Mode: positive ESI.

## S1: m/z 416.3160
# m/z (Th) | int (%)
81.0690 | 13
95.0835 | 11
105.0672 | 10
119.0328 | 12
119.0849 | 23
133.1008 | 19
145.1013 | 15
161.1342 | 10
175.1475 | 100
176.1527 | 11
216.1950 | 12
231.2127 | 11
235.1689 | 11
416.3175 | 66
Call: The ion is C26H42NO3+. (p = 0.98). Elutes at 5.3 min.
Assigned peaks: 416.3175: C26H42NO3+ (precursor); 235.1689: C15H23O2+ (loss of C11H19NO); 216.1950: C12H26NO2+; 175.1475: C13H19+; 145.1013: C11H13+; 133.1008: C10H13+; 119.0849: C9H11+; 81.0690: C6H9+

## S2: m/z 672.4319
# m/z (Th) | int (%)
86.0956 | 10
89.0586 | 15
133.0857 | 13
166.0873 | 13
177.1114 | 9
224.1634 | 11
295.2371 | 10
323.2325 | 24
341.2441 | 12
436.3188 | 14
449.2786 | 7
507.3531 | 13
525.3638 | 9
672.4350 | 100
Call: Likely formula C36H57N5O7 ([M+H]+, ion C36H58N5O7+). (p = 0.97). Elutes at 6.2 min.
Assigned peaks: 672.4350: C36H58N5O7+ (precursor); 525.3638: C27H49N4O6+ (loss of C9H9NO); 507.3531: C27H47N4O5+ (loss of C9H11NO2); 449.2786: C28H37N2O3+; 341.2441: C18H33N2O4+; 323.2325: C18H31N2O3+; 295.2371: C17H31N2O2+; 224.1634: C13H22NO2+; 86.0956: C5H12N+

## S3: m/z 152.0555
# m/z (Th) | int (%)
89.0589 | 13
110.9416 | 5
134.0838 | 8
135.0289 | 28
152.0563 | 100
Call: The ion is C4H10NO5+. (p = 1.00). Elutes at 0.5 min.
Assigned peaks: 152.0563: C4H10NO5+ (precursor); 135.0289: C4H7O5+ (loss of NH3)

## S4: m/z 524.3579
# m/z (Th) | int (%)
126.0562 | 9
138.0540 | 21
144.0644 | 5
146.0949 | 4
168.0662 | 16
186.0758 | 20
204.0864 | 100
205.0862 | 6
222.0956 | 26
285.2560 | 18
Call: Likely formula C29H49NO7 ([M+H]+, ion C29H50NO7+). (p = 0.90). Elutes at 4.1 min.
Possible structures for C29H49NO7 [M+H]+ (probability): 0.08 CC(=O)NC1C(OC(C)C2CCC3C4CCC5CC(O)CCC5(C)C4CCC23C)OC(CO)C(O)C1O (in silico); 0.08 CC(=O)NC1C(OC2CCC3(C)C(CCC4C3CCC3(C)C(C(C)O)CCC43)C2)OC(CO)C(O)C1O (in silico); 0.84 none of these
Assigned peaks: 285.2560: C21H33+; 222.0956: C8H16NO6+; 205.0862: C12H13O3+; 204.0864: C8H14NO5+; 186.0758: C8H12NO4+; 168.0662: C8H10NO3+; 144.0644: C6H10NO3+; 138.0540: C7H8NO2+

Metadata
Organism: Homo sapiens
Acquired on: maXis impact HD
Study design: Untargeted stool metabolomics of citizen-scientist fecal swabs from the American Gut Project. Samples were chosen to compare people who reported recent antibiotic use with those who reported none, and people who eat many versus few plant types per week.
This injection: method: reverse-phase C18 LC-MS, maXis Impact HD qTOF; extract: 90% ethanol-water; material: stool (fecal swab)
Study: American Gut Phase 1 - Metabolomics
Accession: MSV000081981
